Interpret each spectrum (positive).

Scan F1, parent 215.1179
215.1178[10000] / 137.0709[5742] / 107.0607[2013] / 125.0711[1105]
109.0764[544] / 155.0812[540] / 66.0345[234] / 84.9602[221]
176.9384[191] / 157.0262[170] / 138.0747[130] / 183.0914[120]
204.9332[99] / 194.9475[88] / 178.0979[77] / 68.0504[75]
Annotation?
Ion C13H15N2O+, likely [M+H]+ of C13H14N2O; structure open. Confidence 0.99. RT = 5.3 min.
Fragment ions: m/z 66.0345 C4H4N+; m/z 107.0607 C6H7N2+; m/z 109.0764 C6H9N2+; m/z 125.0711 C6H9N2O+; m/z 137.0709 C7H9N2O+; m/z 215.1178 precursor

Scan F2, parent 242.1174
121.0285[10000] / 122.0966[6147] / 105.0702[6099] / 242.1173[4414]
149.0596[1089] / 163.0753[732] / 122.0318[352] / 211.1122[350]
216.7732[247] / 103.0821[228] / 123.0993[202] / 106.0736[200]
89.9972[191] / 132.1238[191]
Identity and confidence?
Ion C15H16NO2+, likely [M+H]+ of C15H15NO2; structure open. Likely class: Benzene and substituted derivatives. Confidence 0.99. RT = 5.3 min.
Candidates for C15H15NO2 [M+H]+, with the chance of each: 0.48 2-hydroxy-N-(2-phenylethyl)benzamide, O=C(NCCc1ccccc1)c1ccccc1O; 0.05 O=C1C=CC(=C(O)NCCc2ccccc2)C=C1 (in silico); 0.47 something else
Fragment ions: m/z 105.0702 C8H9+; m/z 121.0285 C7H5O2+; m/z 122.0966 C8H12N+; m/z 149.0596 C9H9O2+; m/z 163.0753 C10H11O2+; m/z 242.1173 precursor

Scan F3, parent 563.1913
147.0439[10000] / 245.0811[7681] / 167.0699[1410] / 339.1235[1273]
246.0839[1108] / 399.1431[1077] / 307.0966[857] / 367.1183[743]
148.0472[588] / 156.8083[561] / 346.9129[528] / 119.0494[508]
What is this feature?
Ion formula C31H31O10+; adduct and structure open. Confidence 0.95. RT = 5.4 min.
Candidates for C31H30O10 [M+H]+, with the chance of each: 0.08 COC(=O)C=Cc1cc(OC)c2c(c1)C(COC(=O)C=Cc1ccc(O)cc1)C(c1cc(OC)c(O)c(OC)c1)O2 (in silico); 0.06 COc1cc(C=C(C=O)C(=Cc2cc(OC)c(O)c(OC)c2)COC(=O)C=Cc2ccc(O)cc2)cc(OC)c1O (in silico); 0.86 something else
Fragment ions: m/z 119.0494 C8H7O+; m/z 147.0439 C9H7O2+; m/z 167.0699 C9H11O3+; m/z 245.0811 C14H13O4+; m/z 307.0966 C19H15O4+; m/z 339.1235 C20H19O5+; m/z 367.1183 C21H19O6+; m/z 399.1431 C22H23O7+

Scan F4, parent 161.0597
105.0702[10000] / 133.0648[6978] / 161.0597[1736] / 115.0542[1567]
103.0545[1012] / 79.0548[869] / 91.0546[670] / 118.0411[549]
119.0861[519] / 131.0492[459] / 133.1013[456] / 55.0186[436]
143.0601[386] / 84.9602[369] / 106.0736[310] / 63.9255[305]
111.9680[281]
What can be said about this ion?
Ion formula C10H9O2+; adduct and structure open. Confidence 1.00. RT = 5.4 min.
Fragment ions: m/z 55.0186 C3H3O+; m/z 79.0548 C6H7+; m/z 91.0546 C7H7+; m/z 103.0545 C8H7+; m/z 105.0702 C8H9+; m/z 115.0542 C9H7+; m/z 131.0492 C9H7O+; m/z 133.0648 C9H9O+; m/z 161.0597 precursor

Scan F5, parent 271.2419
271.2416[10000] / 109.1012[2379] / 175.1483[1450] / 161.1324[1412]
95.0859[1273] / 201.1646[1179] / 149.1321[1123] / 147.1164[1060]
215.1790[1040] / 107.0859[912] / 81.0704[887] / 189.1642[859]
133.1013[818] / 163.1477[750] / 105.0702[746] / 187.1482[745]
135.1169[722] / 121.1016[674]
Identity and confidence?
Ion formula C20H31+; adduct and structure open. Confidence 1.00. RT = 5.6 min.
Fragment ions: m/z 81.0704 C6H9+; m/z 95.0859 C7H11+; m/z 105.0702 C8H9+; m/z 107.0859 C8H11+; m/z 109.1012 C8H13+; m/z 121.1016 C9H13+; m/z 133.1013 C10H13+; m/z 135.1169 C10H15+; m/z 147.1164 C11H15+; m/z 149.1321 C11H17+; m/z 161.1324 C12H17+; m/z 163.1477 C12H19+; m/z 175.1483 C13H19+; m/z 187.1482 C14H19+; m/z 189.1642 C14H21+; m/z 201.1646 C15H21+; m/z 215.1790 C16H23+; m/z 271.2416 precursor

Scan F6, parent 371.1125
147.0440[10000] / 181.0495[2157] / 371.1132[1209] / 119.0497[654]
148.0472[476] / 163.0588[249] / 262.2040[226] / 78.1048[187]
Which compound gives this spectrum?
Ion C20H19O7+, likely [M+H]+ of C20H18O7; structure open. Confidence 0.75. RT = 5.8 min.
Candidates for C20H18O7 [M+H]+, with the chance of each: 0.10 COc1cc(C=CC(=O)OC(=O)C=Cc2ccc(O)cc2)cc(OC)c1O; 0.05 COc1cc(C=CC(=O)Oc2ccc(C=CC(=O)O)cc2)cc(OC)c1O (in silico); 0.03 COc1cc(C=CC(=O)O)cc(OC)c1OC(=O)C=Cc1ccc(O)cc1 (in silico); 0.82 something else
Fragment ions: m/z 119.0497 C8H7O+; m/z 147.0440 C9H7O2+; m/z 181.0495 C9H9O4+; m/z 371.1132 precursor

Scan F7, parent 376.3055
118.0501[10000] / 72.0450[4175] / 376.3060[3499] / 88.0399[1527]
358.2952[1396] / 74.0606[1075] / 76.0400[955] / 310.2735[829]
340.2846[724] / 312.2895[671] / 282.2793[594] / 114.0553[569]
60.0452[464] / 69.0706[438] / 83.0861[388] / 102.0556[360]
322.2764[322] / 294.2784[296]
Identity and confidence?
Ion C20H42NO5+, likely [M+H]+ of C20H41NO5; structure open. Likely class: Carboxylic acids and derivatives. Confidence 1.00. RT = 5.8 min.
Candidates for C20H41NO5 [M+H]+, with the chance of each: 0.19 CCCCCCCCCCCCCCC(O)C(O)C(CO)NCC(=O)O (in silico); 0.81 something else
Fragment ions: m/z 60.0452 C2H6NO+; m/z 69.0706 C5H9+; m/z 72.0450 C3H6NO+; m/z 74.0606 C3H8NO+; m/z 76.0400 C2H6NO2+; m/z 88.0399 C3H6NO2+; m/z 114.0553 C5H8NO2+; m/z 118.0501 C4H8NO3+; m/z 282.2793 C18H36NO+; m/z 310.2735 C19H36NO2+; m/z 312.2895 C19H38NO2+; m/z 340.2846 C20H38NO3+; m/z 358.2952 C20H40NO4+; m/z 376.3060 precursor

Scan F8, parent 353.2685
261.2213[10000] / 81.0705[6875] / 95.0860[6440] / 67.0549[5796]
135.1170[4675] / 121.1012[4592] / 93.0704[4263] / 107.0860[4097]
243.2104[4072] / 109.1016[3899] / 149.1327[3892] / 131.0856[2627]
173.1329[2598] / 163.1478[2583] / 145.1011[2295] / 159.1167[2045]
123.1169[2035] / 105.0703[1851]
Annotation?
[M+H]+ of MG 18:3, C21H36O4. Confidence 0.93. RT = 5.8 min.
Fragment ions: m/z 67.0549 C5H7+; m/z 81.0705 C6H9+; m/z 93.0704 C7H9+; m/z 95.0860 C7H11+; m/z 105.0703 C8H9+; m/z 107.0860 C8H11+; m/z 109.1016 C8H13+; m/z 121.1012 C9H13+; m/z 123.1169 C9H15+; m/z 131.0856 C10H11+; m/z 135.1170 C10H15+; m/z 145.1011 C11H13+; m/z 149.1327 C11H17+; m/z 159.1167 C12H15+; m/z 163.1478 C12H19+; m/z 173.1329 C13H17+; m/z 243.2104 C18H27+; m/z 261.2213 C18H29O+

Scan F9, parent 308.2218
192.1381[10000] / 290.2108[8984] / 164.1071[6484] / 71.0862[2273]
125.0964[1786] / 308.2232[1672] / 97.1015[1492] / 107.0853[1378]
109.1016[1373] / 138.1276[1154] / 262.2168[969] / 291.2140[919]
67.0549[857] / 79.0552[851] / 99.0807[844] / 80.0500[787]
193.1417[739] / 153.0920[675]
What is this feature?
Ion C18H30NO3+, likely [M+H]+ of C18H29NO3; structure open. Confidence 0.93. RT = 6.1 min.
Fragment ions: m/z 67.0549 C5H7+; m/z 71.0862 C5H11+; m/z 79.0552 C6H7+; m/z 80.0500 C5H6N+; m/z 97.1015 C7H13+; m/z 99.0807 C6H11O+; m/z 107.0853 C8H11+; m/z 109.1016 C8H13+; m/z 125.0964 C8H13O+; m/z 138.1276 C9H16N+; m/z 153.0920 C9H13O2+; m/z 164.1071 C10H14NO+; m/z 192.1381 C12H18NO+; m/z 262.2168 C17H28NO+; m/z 290.2108 C18H28NO2+; m/z 308.2232 precursor

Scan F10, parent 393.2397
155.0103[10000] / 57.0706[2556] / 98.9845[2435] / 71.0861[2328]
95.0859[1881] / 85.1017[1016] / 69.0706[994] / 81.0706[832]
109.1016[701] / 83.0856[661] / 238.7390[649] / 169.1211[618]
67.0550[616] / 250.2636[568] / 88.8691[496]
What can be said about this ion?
Ion formula C19H38O6P+; adduct and structure open. Confidence 1.00. RT = 6.7 min.
Candidates for C19H37O6P [M+H]+, with the chance of each: 0.30 CPA(16:0/0:0), CCCCCCCCCCCCCCCC(=O)OCC1COP(=O)(O)O1; 0.70 something else
Fragment ions: m/z 57.0706 C4H9+; m/z 67.0550 C5H7+; m/z 69.0706 C5H9+; m/z 71.0861 C5H11+; m/z 81.0706 C6H9+; m/z 83.0856 C6H11+; m/z 85.1017 C6H13+; m/z 95.0859 C7H11+; m/z 98.9845 H4O4P+; m/z 109.1016 C8H13+; m/z 155.0103 C3H8O5P+

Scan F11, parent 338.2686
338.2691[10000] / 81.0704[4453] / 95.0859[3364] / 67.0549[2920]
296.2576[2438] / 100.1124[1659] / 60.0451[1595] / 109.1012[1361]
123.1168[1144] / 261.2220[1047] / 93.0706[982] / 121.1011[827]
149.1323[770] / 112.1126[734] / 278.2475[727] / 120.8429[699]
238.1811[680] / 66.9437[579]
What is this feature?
Ion formula C20H36NO3+; adduct and structure open. Confidence 0.99. RT = 6.8 min.
Fragment ions: m/z 60.0451 C2H6NO+; m/z 67.0549 C5H7+; m/z 81.0704 C6H9+; m/z 93.0706 C7H9+; m/z 95.0859 C7H11+; m/z 100.1124 C6H14N+; m/z 109.1012 C8H13+; m/z 112.1126 C7H14N+; m/z 121.1011 C9H13+; m/z 123.1168 C9H15+; m/z 149.1323 C11H17+; m/z 238.1811 C14H24NO2+; m/z 261.2220 C18H29O+; m/z 278.2475 C18H32NO+; m/z 338.2691 precursor

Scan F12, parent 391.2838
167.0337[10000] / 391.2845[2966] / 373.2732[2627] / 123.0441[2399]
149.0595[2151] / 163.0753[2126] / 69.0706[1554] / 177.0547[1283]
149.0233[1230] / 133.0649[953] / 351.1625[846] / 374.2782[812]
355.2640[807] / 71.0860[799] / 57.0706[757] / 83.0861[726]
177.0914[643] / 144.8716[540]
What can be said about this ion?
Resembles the [M+H]+ spectrum of Ginkgolic acid ii (CCCCCCC=CCCCCCCCCCc1cccc(O)c1C(=O)O, m/z 375.2894); the precursor differs by +O. Ion C24H39O4+, neutral C24H38O4. Treat the relationship as a lead only. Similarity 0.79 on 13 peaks. RT = 6.8 min.
Fragment ions: m/z 57.0706 C4H9+; m/z 69.0706 C5H9+; m/z 71.0860 C5H11+; m/z 83.0861 C6H11+; m/z 123.0441 C7H7O2+; m/z 133.0649 C9H9O+; m/z 149.0233 C8H5O3+; m/z 149.0595 C9H9O2+; m/z 163.0753 C10H11O2+; m/z 167.0337 C8H7O4+; m/z 177.0547 C10H9O3+; m/z 177.0914 C11H13O2+; m/z 355.2640 C24H35O2+; m/z 373.2732 C24H37O3+; m/z 391.2845 precursor

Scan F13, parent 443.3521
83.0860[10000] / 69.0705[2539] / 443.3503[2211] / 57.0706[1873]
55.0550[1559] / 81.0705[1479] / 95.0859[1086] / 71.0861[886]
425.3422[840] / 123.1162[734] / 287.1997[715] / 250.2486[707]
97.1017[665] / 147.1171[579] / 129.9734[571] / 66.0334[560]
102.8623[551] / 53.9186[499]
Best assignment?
Ion formula C29H47O3+; adduct and structure open. Confidence 1.00. RT = 6.9 min.
Fragment ions: m/z 55.0550 C4H7+; m/z 57.0706 C4H9+; m/z 69.0705 C5H9+; m/z 71.0861 C5H11+; m/z 81.0705 C6H9+; m/z 83.0860 C6H11+; m/z 95.0859 C7H11+; m/z 97.1017 C7H13+; m/z 123.1162 C9H15+; m/z 147.1171 C11H15+; m/z 425.3422 C29H45O2+; m/z 443.3503 precursor

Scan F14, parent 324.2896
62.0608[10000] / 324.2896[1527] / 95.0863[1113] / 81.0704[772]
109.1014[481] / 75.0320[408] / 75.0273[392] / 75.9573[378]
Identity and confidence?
N-acylethanolamine; NAE 18:2; C20H37NO2; [M+H]+. RT = 6.9 min.
Fragment ions: m/z 62.0608 C2H8NO+; m/z 81.0704 C6H9+; m/z 95.0863 C7H11+; m/z 109.1014 C8H13+; m/z 324.2896 precursor

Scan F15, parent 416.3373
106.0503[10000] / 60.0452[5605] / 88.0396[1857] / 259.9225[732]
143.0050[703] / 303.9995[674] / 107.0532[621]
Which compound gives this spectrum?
Ion C23H46NO5+, likely [M+H]+ of C23H45NO5; structure open. Confidence 0.98. RT = 7.1 min.
Candidates for C23H45NO5 [M+H]+, with the chance of each: 0.19 CCCCCCCCCCCCCCCCCCC(O)C(=O)NC(CO)C(=O)O (in silico); 0.05 CCCCCCCCCCCCCCCCCC(O)CC(=O)NC(CO)C(=O)O (in silico); 0.76 something else
Fragment ions: m/z 60.0452 C2H6NO+; m/z 88.0396 C3H6NO2+; m/z 106.0503 C3H8NO3+

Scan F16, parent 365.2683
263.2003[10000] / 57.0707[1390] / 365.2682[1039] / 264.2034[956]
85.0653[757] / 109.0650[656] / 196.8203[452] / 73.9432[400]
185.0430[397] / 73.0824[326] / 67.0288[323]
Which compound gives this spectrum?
Ion formula C22H37O4+; adduct and structure open. Confidence 0.95. RT = 7.5 min.
Fragment ions: m/z 57.0707 C4H9+; m/z 85.0653 C5H9O+; m/z 109.0650 C7H9O+; m/z 263.2003 C17H27O2+; m/z 365.2682 precursor

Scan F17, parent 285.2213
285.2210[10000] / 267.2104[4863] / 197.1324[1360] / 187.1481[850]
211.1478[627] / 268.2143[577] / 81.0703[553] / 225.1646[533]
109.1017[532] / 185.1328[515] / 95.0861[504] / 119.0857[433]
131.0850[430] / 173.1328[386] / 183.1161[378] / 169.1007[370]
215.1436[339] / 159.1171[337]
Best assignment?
Ion formula C20H29O+; adduct and structure open. Confidence 1.00. RT = 7.6 min.
Fragment ions: m/z 81.0703 C6H9+; m/z 95.0861 C7H11+; m/z 109.1017 C8H13+; m/z 119.0857 C9H11+; m/z 131.0850 C10H11+; m/z 159.1171 C12H15+; m/z 169.1007 C13H13+; m/z 173.1328 C13H17+; m/z 183.1161 C14H15+; m/z 185.1328 C14H17+; m/z 187.1481 C14H19+; m/z 197.1324 C15H17+; m/z 211.1478 C16H19+; m/z 215.1436 C15H19O+; m/z 225.1646 C17H21+; m/z 267.2104 C20H27+; m/z 285.2210 precursor

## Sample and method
Mass spectrometer: Q Exactive
Sample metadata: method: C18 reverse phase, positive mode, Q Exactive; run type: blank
Dataset: ONR Primary - Stool and Plasma
Accession: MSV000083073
